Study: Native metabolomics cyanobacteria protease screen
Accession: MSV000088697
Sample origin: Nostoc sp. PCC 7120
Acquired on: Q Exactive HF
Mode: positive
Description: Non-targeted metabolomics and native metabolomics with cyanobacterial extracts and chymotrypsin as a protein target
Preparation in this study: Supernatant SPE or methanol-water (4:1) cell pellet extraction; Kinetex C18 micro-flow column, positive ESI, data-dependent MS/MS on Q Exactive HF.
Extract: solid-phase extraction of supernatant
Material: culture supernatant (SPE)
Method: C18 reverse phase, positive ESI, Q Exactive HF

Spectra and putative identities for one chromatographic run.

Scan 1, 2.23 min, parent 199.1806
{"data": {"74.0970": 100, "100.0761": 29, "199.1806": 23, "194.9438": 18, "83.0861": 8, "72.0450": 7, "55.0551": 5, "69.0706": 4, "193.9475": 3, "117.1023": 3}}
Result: C11H23N2O+; most likely C11H22N2O as [M+H]+. No structure assigned. Likely class: Organic carbonic acids and derivatives.
Structure candidates for C11H22N2O [M+H]+, most likely first: 20% 3-cyclohexyl-1,1-diethylurea, CCN(CC)C(=O)NC1CCCCC1 | 80% not listed
Annotated peaks: 55.0551 = C4H7+ (loss of C7H16N2O) | 72.0450 = C3H6NO+ (loss of C8H17N) | 74.0970 = C4H12N+ (loss of C7H11NO) | 83.0861 = C6H11+ (loss of C5H12N2O) | 100.0761 = C5H10NO+ (loss of C6H13N) | 199.1806 = precursor

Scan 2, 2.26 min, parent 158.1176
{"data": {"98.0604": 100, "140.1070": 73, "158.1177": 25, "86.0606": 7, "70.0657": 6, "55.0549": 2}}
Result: C8H16NO2+; most likely C8H15NO2 as [M+H]+. No structure assigned. Likely class: Pyrrolidines.
Structure candidates for C8H15NO2 [M+H]+, most likely first: 43% 1-(4-hydroxybutyl)pyrrolidin-2-one, O=C1CCCN1CCCCO | 57% not listed
Annotated peaks: 70.0657 = C4H8N+ (loss of C4H8O2) | 86.0606 = C4H8NO+ (loss of C4H8O) | 98.0604 = C5H8NO+ (loss of C3H8O) | 140.1070 = C8H14NO+ (loss of H2O) | 158.1177 = precursor

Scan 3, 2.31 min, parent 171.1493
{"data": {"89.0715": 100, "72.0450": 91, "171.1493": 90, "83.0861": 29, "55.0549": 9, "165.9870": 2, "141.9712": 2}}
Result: C9H19N2O+; most likely C9H18N2O as [M+H]+. No structure assigned.
Structure candidates for C9H18N2O [M+H]+, most likely first: 28% 3-Cyclohexyl-1,1-dimethylurea, CN(C)C(=O)NC1CCCCC1 | 72% not listed
Annotated peaks: 55.0549 = C4H7+ (loss of C5H12N2O) | 72.0450 = C3H6NO+ (loss of C6H13N) | 83.0861 = C6H11+ (loss of C3H8N2O) | 89.0715 = C3H9N2O+ (loss of C6H10) | 171.1493 = precursor

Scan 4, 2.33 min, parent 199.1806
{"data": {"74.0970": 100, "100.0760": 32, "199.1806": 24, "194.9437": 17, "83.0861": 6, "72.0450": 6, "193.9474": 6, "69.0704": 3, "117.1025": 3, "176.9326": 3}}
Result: C11H23N2O+; most likely C11H22N2O as [M+H]+. No structure assigned. Likely class: Organic carbonic acids and derivatives.
Structure candidates for C11H22N2O [M+H]+, most likely first: 20% 3-cyclohexyl-1,1-diethylurea, CCN(CC)C(=O)NC1CCCCC1 | 80% not listed
Annotated peaks: 72.0450 = C3H6NO+ (loss of C8H17N) | 74.0970 = C4H12N+ (loss of C7H11NO) | 83.0861 = C6H11+ (loss of C5H12N2O) | 100.0760 = C5H10NO+ (loss of C6H13N) | 199.1806 = precursor

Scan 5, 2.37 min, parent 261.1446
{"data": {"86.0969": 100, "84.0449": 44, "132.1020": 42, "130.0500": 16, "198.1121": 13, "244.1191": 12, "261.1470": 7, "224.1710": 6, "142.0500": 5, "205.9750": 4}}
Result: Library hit: gamma-Glutamylleucine; C11H20N2O5; [M+H]+; CC(C)CC(NC(=O)CCC(N)C(=O)O)C(=O)O. Regioisomers cannot be ruled out by MS2.
Annotated peaks: 84.0449 = C4H6NO+ (loss of C7H15NO4) | 86.0969 = C5H12N+ (loss of C6H9NO5) | 130.0500 = C5H8NO3+ (loss of C6H13NO2) | 132.1020 = C6H14NO2+ (loss of C5H7NO3) | 142.0500 = C6H8NO3+ (loss of C5H13NO2) | 198.1121 = C10H16NO3+ (loss of CH5NO2) | 244.1191 = C11H18NO5+ (loss of NH3) | 261.1470 = precursor

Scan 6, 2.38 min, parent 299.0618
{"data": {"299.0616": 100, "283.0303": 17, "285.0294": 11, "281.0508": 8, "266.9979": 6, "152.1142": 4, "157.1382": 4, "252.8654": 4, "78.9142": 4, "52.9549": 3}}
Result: Unknown.

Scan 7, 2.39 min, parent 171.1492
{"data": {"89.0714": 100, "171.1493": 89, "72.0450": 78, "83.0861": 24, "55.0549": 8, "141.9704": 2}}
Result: C9H19N2O+; most likely C9H18N2O as [M+H]+. No structure assigned.
Structure candidates for C9H18N2O [M+H]+, most likely first: 28% 3-Cyclohexyl-1,1-dimethylurea, CN(C)C(=O)NC1CCCCC1 | 72% not listed
Annotated peaks: 55.0549 = C4H7+ (loss of C5H12N2O) | 72.0450 = C3H6NO+ (loss of C6H13N) | 83.0861 = C6H11+ (loss of C3H8N2O) | 89.0714 = C3H9N2O+ (loss of C6H10) | 171.1493 = precursor

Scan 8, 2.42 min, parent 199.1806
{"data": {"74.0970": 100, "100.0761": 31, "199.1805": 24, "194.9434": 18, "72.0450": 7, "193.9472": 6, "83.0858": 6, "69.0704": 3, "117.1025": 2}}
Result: C11H23N2O+; most likely C11H22N2O as [M+H]+. No structure assigned. Likely class: Organic carbonic acids and derivatives.
Structure candidates for C11H22N2O [M+H]+, most likely first: 20% 3-cyclohexyl-1,1-diethylurea, CCN(CC)C(=O)NC1CCCCC1 | 80% not listed
Annotated peaks: 72.0450 = C3H6NO+ (loss of C8H17N) | 74.0970 = C4H12N+ (loss of C7H11NO) | 83.0858 = C6H11+ (loss of C5H12N2O) | 100.0761 = C5H10NO+ (loss of C6H13N) | 199.1805 = precursor

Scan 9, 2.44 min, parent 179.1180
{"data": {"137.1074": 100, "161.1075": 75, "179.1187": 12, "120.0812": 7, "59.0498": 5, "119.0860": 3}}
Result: Composition C10H15N2O+; not identified further. Likely class: Benzene and substituted derivatives.
Annotated peaks: 59.0498 = C3H7O+ (loss of C7H8N2) | 120.0812 = C8H10N+ (loss of C2H5NO) | 137.1074 = C8H13N2+ (loss of C2H2O) | 161.1075 = C10H13N2+ (loss of H2O) | 179.1187 = precursor

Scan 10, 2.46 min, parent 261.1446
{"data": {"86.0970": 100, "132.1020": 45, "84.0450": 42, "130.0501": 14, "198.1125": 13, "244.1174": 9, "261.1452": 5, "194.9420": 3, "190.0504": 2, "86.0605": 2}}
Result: [M+H]+, C11H20N2O5, OC(=O)C(N)CCC(=O)NC(CC(C)C)C(=O)O, gamma-Glutamylleucine [level 2] Regioisomers cannot be ruled out by MS2. Compound class: Organic acids and derivatives > Carboxylic acids and derivatives.
Annotated peaks: 84.0450 = C4H6NO+ (loss of C7H15NO4) | 86.0605 = C4H8NO+ (loss of C7H13NO4) | 86.0970 = C5H12N+ (loss of C6H9NO5) | 130.0501 = C5H8NO3+ (loss of C6H13NO2) | 132.1020 = C6H14NO2+ (loss of C5H7NO3) | 198.1125 = C10H16NO3+ (loss of CH5NO2) | 261.1452 = precursor

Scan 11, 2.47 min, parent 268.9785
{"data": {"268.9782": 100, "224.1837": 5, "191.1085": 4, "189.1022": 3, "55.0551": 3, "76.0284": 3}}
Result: Not annotated.

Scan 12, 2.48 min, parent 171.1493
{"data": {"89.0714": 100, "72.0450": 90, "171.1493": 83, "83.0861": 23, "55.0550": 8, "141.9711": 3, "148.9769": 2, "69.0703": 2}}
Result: C9H19N2O+; most likely C9H18N2O as [M+H]+. No structure assigned.
Structure candidates for C9H18N2O [M+H]+, most likely first: 28% 3-Cyclohexyl-1,1-dimethylurea, CN(C)C(=O)NC1CCCCC1 | 72% not listed
Annotated peaks: 55.0550 = C4H7+ (loss of C5H12N2O) | 72.0450 = C3H6NO+ (loss of C6H13N) | 83.0861 = C6H11+ (loss of C3H8N2O) | 89.0714 = C3H9N2O+ (loss of C6H10) | 171.1493 = precursor

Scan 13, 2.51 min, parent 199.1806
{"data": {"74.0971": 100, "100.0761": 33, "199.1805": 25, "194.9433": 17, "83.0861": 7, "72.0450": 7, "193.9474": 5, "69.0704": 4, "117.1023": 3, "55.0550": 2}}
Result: C11H23N2O+; most likely C11H22N2O as [M+H]+. No structure assigned. Likely class: Organic carbonic acids and derivatives.
Structure candidates for C11H22N2O [M+H]+, most likely first: 20% 3-cyclohexyl-1,1-diethylurea, CCN(CC)C(=O)NC1CCCCC1 | 80% not listed
Annotated peaks: 72.0450 = C3H6NO+ (loss of C8H17N) | 74.0971 = C4H12N+ (loss of C7H11NO) | 83.0861 = C6H11+ (loss of C5H12N2O) | 100.0761 = C5H10NO+ (loss of C6H13N) | 199.1805 = precursor

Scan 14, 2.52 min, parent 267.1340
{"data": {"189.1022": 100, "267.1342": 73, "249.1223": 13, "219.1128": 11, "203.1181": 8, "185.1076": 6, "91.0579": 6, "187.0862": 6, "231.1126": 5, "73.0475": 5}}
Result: C13H19N2O4+; most likely C13H18N2O4 as [M+H]+. No structure assigned. Likely class: Benzimidazoles.
Structure candidates for C13H18N2O4 [M+H]+, most likely first: 20% Cc1cc2nc(C(O)C(O)C(O)CO)[nH]c2cc1C (in silico) | 80% not listed
Annotated peaks: 185.1076 = C12H13N2+ (loss of CH6O4) | 187.0862 = C11H11N2O+ (loss of C2H8O3) | 189.1022 = C11H13N2O+ (loss of C2H6O3) | 203.1181 = C12H15N2O+ (loss of CH2O2 + H2O) | 219.1128 = C12H15N2O2+ (loss of CH4O2) | 231.1126 = C13H15N2O2+ (loss of 2 H2O) | 267.1342 = precursor

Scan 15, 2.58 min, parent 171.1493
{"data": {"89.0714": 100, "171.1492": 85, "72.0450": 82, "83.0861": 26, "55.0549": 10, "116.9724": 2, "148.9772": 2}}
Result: C9H19N2O+; most likely C9H18N2O as [M+H]+. No structure assigned.
Structure candidates for C9H18N2O [M+H]+, most likely first: 28% 3-Cyclohexyl-1,1-dimethylurea, CN(C)C(=O)NC1CCCCC1 | 72% not listed
Annotated peaks: 55.0549 = C4H7+ (loss of C5H12N2O) | 72.0450 = C3H6NO+ (loss of C6H13N) | 83.0861 = C6H11+ (loss of C3H8N2O) | 89.0714 = C3H9N2O+ (loss of C6H10) | 171.1492 = precursor

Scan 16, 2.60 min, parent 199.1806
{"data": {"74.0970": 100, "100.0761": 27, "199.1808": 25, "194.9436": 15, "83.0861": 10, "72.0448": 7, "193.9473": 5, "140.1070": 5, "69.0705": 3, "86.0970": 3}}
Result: C11H23N2O+; most likely C11H22N2O as [M+H]+. No structure assigned. Likely class: Organic carbonic acids and derivatives.
Structure candidates for C11H22N2O [M+H]+, most likely first: 20% 3-cyclohexyl-1,1-diethylurea, CCN(CC)C(=O)NC1CCCCC1 | 80% not listed
Annotated peaks: 72.0448 = C3H6NO+ (loss of C8H17N) | 74.0970 = C4H12N+ (loss of C7H11NO) | 83.0861 = C6H11+ (loss of C5H12N2O) | 100.0761 = C5H10NO+ (loss of C6H13N) | 140.1070 = C8H14NO+ (loss of C3H9N) | 199.1808 = precursor

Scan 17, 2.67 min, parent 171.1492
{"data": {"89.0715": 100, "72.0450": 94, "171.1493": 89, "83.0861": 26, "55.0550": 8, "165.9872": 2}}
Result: C9H19N2O+; most likely C9H18N2O as [M+H]+. No structure assigned.
Structure candidates for C9H18N2O [M+H]+, most likely first: 28% 3-Cyclohexyl-1,1-dimethylurea, CN(C)C(=O)NC1CCCCC1 | 72% not listed
Annotated peaks: 55.0550 = C4H7+ (loss of C5H12N2O) | 72.0450 = C3H6NO+ (loss of C6H13N) | 83.0861 = C6H11+ (loss of C3H8N2O) | 89.0715 = C3H9N2O+ (loss of C6H10) | 171.1493 = precursor

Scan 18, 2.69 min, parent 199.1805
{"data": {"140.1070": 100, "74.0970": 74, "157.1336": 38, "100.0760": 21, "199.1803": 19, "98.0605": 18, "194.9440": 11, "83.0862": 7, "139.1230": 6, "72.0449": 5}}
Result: C11H23N2O+; most likely C11H22N2O as [M+H]+. No structure assigned.
Structure candidates for C11H22N2O [M+H]+, most likely first: 41% 3-cyclohexyl-1,1-diethylurea, CCN(CC)C(=O)NC1CCCCC1 | 59% not listed
Annotated peaks: 72.0449 = C3H6NO+ (loss of C8H17N) | 74.0970 = C4H12N+ (loss of C7H11NO) | 83.0862 = C6H11+ (loss of C5H12N2O) | 98.0605 = C5H8NO+ (loss of C6H15N) | 100.0760 = C5H10NO+ (loss of C6H13N) | 139.1230 = C8H15N2+ (loss of C3H8O) | 140.1070 = C8H14NO+ (loss of C3H9N) | 157.1336 = C8H17N2O+ (loss of C3H6) | 199.1803 = precursor

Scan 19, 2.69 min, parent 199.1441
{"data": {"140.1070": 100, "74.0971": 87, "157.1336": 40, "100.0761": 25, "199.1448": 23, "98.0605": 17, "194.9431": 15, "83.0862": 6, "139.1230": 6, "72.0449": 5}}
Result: C10H19N2O2+; most likely C10H18N2O2 as [M+H]+. No structure assigned.
Structure candidates for C10H18N2O2 [M+H]+, most likely first: 8% N-(4-acetamidobutyl)-2-methylprop-2-enamide, C=C(C)C(=O)NCCCCNC(C)=O | 7% CC=CC(=O)NCCCCNC(C)=O (in silico) | 3% N-(5-acetamidopentyl)prop-2-enamide, C=CC(=O)NCCCCCNC(C)=O (in silico) | 82% not listed
Annotated peaks: 72.0449 = C3H6NO+ (loss of C7H13NO) | 74.0971 = C4H12N+ (loss of C6H7NO2) | 83.0862 = C6H11+ (loss of C4H8N2O2) | 98.0605 = C5H8NO+ (loss of C5H11NO) | 100.0761 = C5H10NO+ (loss of C5H9NO) | 139.1230 = C8H15N2+ (loss of C2H4O2) | 140.1070 = C8H14NO+ (loss of C2H5NO) | 157.1336 = C8H17N2O+ (loss of C2H2O) | 199.1448 = precursor

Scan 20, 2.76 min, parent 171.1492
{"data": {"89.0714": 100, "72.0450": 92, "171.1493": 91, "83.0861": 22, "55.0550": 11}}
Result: C9H19N2O+; most likely C9H18N2O as [M+H]+. No structure assigned.
Structure candidates for C9H18N2O [M+H]+, most likely first: 28% 3-Cyclohexyl-1,1-dimethylurea, CN(C)C(=O)NC1CCCCC1 | 72% not listed
Annotated peaks: 55.0550 = C4H7+ (loss of C5H12N2O) | 72.0450 = C3H6NO+ (loss of C6H13N) | 83.0861 = C6H11+ (loss of C3H8N2O) | 89.0714 = C3H9N2O+ (loss of C6H10) | 171.1493 = precursor

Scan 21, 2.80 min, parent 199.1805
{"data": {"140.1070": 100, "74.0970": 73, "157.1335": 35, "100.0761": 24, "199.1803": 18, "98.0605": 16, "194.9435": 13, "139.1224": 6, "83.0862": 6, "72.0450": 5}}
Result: C11H23N2O+; most likely C11H22N2O as [M+H]+. No structure assigned.
Structure candidates for C11H22N2O [M+H]+, most likely first: 41% 3-cyclohexyl-1,1-diethylurea, CCN(CC)C(=O)NC1CCCCC1 | 59% not listed
Annotated peaks: 72.0450 = C3H6NO+ (loss of C8H17N) | 74.0970 = C4H12N+ (loss of C7H11NO) | 83.0862 = C6H11+ (loss of C5H12N2O) | 98.0605 = C5H8NO+ (loss of C6H15N) | 100.0761 = C5H10NO+ (loss of C6H13N) | 139.1224 = C8H15N2+ (loss of C3H8O) | 140.1070 = C8H14NO+ (loss of C3H9N) | 157.1335 = C8H17N2O+ (loss of C3H6) | 199.1803 = precursor

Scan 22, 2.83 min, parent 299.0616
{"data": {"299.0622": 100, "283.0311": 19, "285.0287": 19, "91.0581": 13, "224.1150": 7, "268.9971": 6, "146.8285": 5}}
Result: No confident match or formula.

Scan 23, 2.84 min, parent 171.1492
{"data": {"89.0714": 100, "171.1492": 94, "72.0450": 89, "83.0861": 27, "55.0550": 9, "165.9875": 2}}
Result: C9H19N2O+; most likely C9H18N2O as [M+H]+. No structure assigned.
Structure candidates for C9H18N2O [M+H]+, most likely first: 28% 3-Cyclohexyl-1,1-dimethylurea, CN(C)C(=O)NC1CCCCC1 | 72% not listed
Annotated peaks: 55.0550 = C4H7+ (loss of C5H12N2O) | 72.0450 = C3H6NO+ (loss of C6H13N) | 83.0861 = C6H11+ (loss of C3H8N2O) | 89.0714 = C3H9N2O+ (loss of C6H10) | 171.1492 = precursor

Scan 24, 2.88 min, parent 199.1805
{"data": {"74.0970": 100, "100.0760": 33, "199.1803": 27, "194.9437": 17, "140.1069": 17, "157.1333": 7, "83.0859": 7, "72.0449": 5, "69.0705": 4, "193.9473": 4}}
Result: C11H23N2O+; most likely C11H22N2O as [M+H]+. No structure assigned. Likely class: Organic carbonic acids and derivatives.
Structure candidates for C11H22N2O [M+H]+, most likely first: 20% 3-cyclohexyl-1,1-diethylurea, CCN(CC)C(=O)NC1CCCCC1 | 80% not listed
Annotated peaks: 69.0705 = C5H9+ (loss of C6H14N2O) | 72.0449 = C3H6NO+ (loss of C8H17N) | 74.0970 = C4H12N+ (loss of C7H11NO) | 83.0859 = C6H11+ (loss of C5H12N2O) | 100.0760 = C5H10NO+ (loss of C6H13N) | 140.1069 = C8H14NO+ (loss of C3H9N) | 157.1333 = C8H17N2O+ (loss of C3H6) | 199.1803 = precursor

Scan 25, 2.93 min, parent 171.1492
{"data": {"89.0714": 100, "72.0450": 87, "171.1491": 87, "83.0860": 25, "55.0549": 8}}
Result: C9H19N2O+; most likely C9H18N2O as [M+H]+. No structure assigned.
Structure candidates for C9H18N2O [M+H]+, most likely first: 28% 3-Cyclohexyl-1,1-dimethylurea, CN(C)C(=O)NC1CCCCC1 | 72% not listed
Annotated peaks: 55.0549 = C4H7+ (loss of C5H12N2O) | 72.0450 = C3H6NO+ (loss of C6H13N) | 83.0860 = C6H11+ (loss of C3H8N2O) | 89.0714 = C3H9N2O+ (loss of C6H10) | 171.1491 = precursor

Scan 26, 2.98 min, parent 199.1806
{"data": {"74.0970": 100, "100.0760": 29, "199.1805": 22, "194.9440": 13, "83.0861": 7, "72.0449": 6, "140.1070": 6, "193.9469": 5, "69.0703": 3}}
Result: C11H23N2O+; most likely C11H22N2O as [M+H]+. No structure assigned. Likely class: Organic carbonic acids and derivatives.
Structure candidates for C11H22N2O [M+H]+, most likely first: 20% 3-cyclohexyl-1,1-diethylurea, CCN(CC)C(=O)NC1CCCCC1 | 80% not listed
Annotated peaks: 72.0449 = C3H6NO+ (loss of C8H17N) | 74.0970 = C4H12N+ (loss of C7H11NO) | 83.0861 = C6H11+ (loss of C5H12N2O) | 100.0760 = C5H10NO+ (loss of C6H13N) | 140.1070 = C8H14NO+ (loss of C3H9N) | 199.1805 = precursor

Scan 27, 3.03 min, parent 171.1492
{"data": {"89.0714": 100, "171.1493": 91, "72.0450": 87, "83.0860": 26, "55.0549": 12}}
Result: C9H19N2O+; most likely C9H18N2O as [M+H]+. No structure assigned.
Structure candidates for C9H18N2O [M+H]+, most likely first: 28% 3-Cyclohexyl-1,1-dimethylurea, CN(C)C(=O)NC1CCCCC1 | 72% not listed
Annotated peaks: 55.0549 = C4H7+ (loss of C5H12N2O) | 72.0450 = C3H6NO+ (loss of C6H13N) | 83.0860 = C6H11+ (loss of C3H8N2O) | 89.0714 = C3H9N2O+ (loss of C6H10) | 171.1493 = precursor

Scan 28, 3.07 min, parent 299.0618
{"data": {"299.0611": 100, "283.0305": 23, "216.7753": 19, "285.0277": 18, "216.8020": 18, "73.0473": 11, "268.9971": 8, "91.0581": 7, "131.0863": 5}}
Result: Unassigned.

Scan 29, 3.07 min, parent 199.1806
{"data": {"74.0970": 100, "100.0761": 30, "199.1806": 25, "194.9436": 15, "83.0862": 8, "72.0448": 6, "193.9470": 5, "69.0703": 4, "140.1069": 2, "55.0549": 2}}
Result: C11H23N2O+; most likely C11H22N2O as [M+H]+. No structure assigned. Likely class: Organic carbonic acids and derivatives.
Structure candidates for C11H22N2O [M+H]+, most likely first: 20% 3-cyclohexyl-1,1-diethylurea, CCN(CC)C(=O)NC1CCCCC1 | 80% not listed
Annotated peaks: 72.0448 = C3H6NO+ (loss of C8H17N) | 74.0970 = C4H12N+ (loss of C7H11NO) | 83.0862 = C6H11+ (loss of C5H12N2O) | 100.0761 = C5H10NO+ (loss of C6H13N) | 199.1806 = precursor

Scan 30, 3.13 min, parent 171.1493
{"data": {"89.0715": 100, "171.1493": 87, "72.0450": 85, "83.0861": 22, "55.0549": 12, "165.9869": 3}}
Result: C9H19N2O+; most likely C9H18N2O as [M+H]+. No structure assigned.
Structure candidates for C9H18N2O [M+H]+, most likely first: 28% 3-Cyclohexyl-1,1-dimethylurea, CN(C)C(=O)NC1CCCCC1 | 72% not listed
Annotated peaks: 55.0549 = C4H7+ (loss of C5H12N2O) | 72.0450 = C3H6NO+ (loss of C6H13N) | 83.0861 = C6H11+ (loss of C3H8N2O) | 89.0715 = C3H9N2O+ (loss of C6H10) | 171.1493 = precursor

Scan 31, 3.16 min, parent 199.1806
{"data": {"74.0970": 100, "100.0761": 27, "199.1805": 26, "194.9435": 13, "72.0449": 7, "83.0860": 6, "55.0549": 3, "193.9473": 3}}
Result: C11H23N2O+; most likely C11H22N2O as [M+H]+. No structure assigned. Likely class: Organic carbonic acids and derivatives.
Structure candidates for C11H22N2O [M+H]+, most likely first: 20% 3-cyclohexyl-1,1-diethylurea, CCN(CC)C(=O)NC1CCCCC1 | 80% not listed
Annotated peaks: 72.0449 = C3H6NO+ (loss of C8H17N) | 74.0970 = C4H12N+ (loss of C7H11NO) | 83.0860 = C6H11+ (loss of C5H12N2O) | 100.0761 = C5H10NO+ (loss of C6H13N) | 199.1805 = precursor

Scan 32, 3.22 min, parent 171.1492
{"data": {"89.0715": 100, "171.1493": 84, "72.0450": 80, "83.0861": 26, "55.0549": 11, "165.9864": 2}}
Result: C9H19N2O+; most likely C9H18N2O as [M+H]+. No structure assigned.
Structure candidates for C9H18N2O [M+H]+, most likely first: 28% 3-Cyclohexyl-1,1-dimethylurea, CN(C)C(=O)NC1CCCCC1 | 72% not listed
Annotated peaks: 55.0549 = C4H7+ (loss of C5H12N2O) | 72.0450 = C3H6NO+ (loss of C6H13N) | 83.0861 = C6H11+ (loss of C3H8N2O) | 89.0715 = C3H9N2O+ (loss of C6H10) | 171.1493 = precursor

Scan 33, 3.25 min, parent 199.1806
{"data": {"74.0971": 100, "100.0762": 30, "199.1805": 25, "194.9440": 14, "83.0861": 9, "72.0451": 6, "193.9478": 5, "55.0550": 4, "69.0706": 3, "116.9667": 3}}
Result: C11H23N2O+; most likely C11H22N2O as [M+H]+. No structure assigned. Likely class: Organic carbonic acids and derivatives.
Structure candidates for C11H22N2O [M+H]+, most likely first: 20% 3-cyclohexyl-1,1-diethylurea, CCN(CC)C(=O)NC1CCCCC1 | 80% not listed
Annotated peaks: 72.0451 = C3H6NO+ (loss of C8H17N) | 74.0971 = C4H12N+ (loss of C7H11NO) | 83.0861 = C6H11+ (loss of C5H12N2O) | 100.0762 = C5H10NO+ (loss of C6H13N) | 199.1805 = precursor

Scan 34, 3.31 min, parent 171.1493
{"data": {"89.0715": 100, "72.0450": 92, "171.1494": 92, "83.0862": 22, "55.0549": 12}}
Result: C9H19N2O+; most likely C9H18N2O as [M+H]+. No structure assigned.
Structure candidates for C9H18N2O [M+H]+, most likely first: 28% 3-Cyclohexyl-1,1-dimethylurea, CN(C)C(=O)NC1CCCCC1 | 72% not listed
Annotated peaks: 55.0549 = C4H7+ (loss of C5H12N2O) | 72.0450 = C3H6NO+ (loss of C6H13N) | 83.0862 = C6H11+ (loss of C3H8N2O) | 89.0715 = C3H9N2O+ (loss of C6H10) | 171.1494 = precursor

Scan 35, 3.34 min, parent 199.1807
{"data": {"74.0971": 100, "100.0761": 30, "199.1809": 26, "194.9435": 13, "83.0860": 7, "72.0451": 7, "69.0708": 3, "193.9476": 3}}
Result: C11H23N2O+; most likely C11H22N2O as [M+H]+. No structure assigned.
Structure candidates for C11H22N2O [M+H]+, most likely first: 20% 3-cyclohexyl-1,1-diethylurea, CCN(CC)C(=O)NC1CCCCC1 | 80% not listed
Annotated peaks: 72.0451 = C3H6NO+ (loss of C8H17N) | 74.0971 = C4H12N+ (loss of C7H11NO) | 83.0860 = C6H11+ (loss of C5H12N2O) | 100.0761 = C5H10NO+ (loss of C6H13N) | 199.1809 = precursor

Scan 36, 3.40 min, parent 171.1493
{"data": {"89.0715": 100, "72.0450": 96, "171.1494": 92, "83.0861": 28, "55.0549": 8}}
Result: C9H19N2O+; most likely C9H18N2O as [M+H]+. No structure assigned.
Structure candidates for C9H18N2O [M+H]+, most likely first: 28% 3-Cyclohexyl-1,1-dimethylurea, CN(C)C(=O)NC1CCCCC1 | 72% not listed
Annotated peaks: 55.0549 = C4H7+ (loss of C5H12N2O) | 72.0450 = C3H6NO+ (loss of C6H13N) | 83.0861 = C6H11+ (loss of C3H8N2O) | 89.0715 = C3H9N2O+ (loss of C6H10) | 171.1494 = precursor

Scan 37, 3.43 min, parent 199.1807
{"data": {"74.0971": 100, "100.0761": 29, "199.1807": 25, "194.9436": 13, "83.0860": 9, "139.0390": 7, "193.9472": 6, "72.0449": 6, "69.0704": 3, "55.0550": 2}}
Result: C11H23N2O+; most likely C11H22N2O as [M+H]+. No structure assigned. Likely class: Organic carbonic acids and derivatives.
Structure candidates for C11H22N2O [M+H]+, most likely first: 20% 3-cyclohexyl-1,1-diethylurea, CCN(CC)C(=O)NC1CCCCC1 | 80% not listed
Annotated peaks: 72.0449 = C3H6NO+ (loss of C8H17N) | 74.0971 = C4H12N+ (loss of C7H11NO) | 83.0860 = C6H11+ (loss of C5H12N2O) | 100.0761 = C5H10NO+ (loss of C6H13N) | 199.1807 = precursor

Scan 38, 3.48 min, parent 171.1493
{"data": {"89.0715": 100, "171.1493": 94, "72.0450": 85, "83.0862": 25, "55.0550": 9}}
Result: C9H19N2O+; most likely C9H18N2O as [M+H]+. No structure assigned.
Structure candidates for C9H18N2O [M+H]+, most likely first: 28% 3-Cyclohexyl-1,1-dimethylurea, CN(C)C(=O)NC1CCCCC1 | 72% not listed
Annotated peaks: 55.0550 = C4H7+ (loss of C5H12N2O) | 72.0450 = C3H6NO+ (loss of C6H13N) | 83.0862 = C6H11+ (loss of C3H8N2O) | 89.0715 = C3H9N2O+ (loss of C6H10) | 171.1493 = precursor
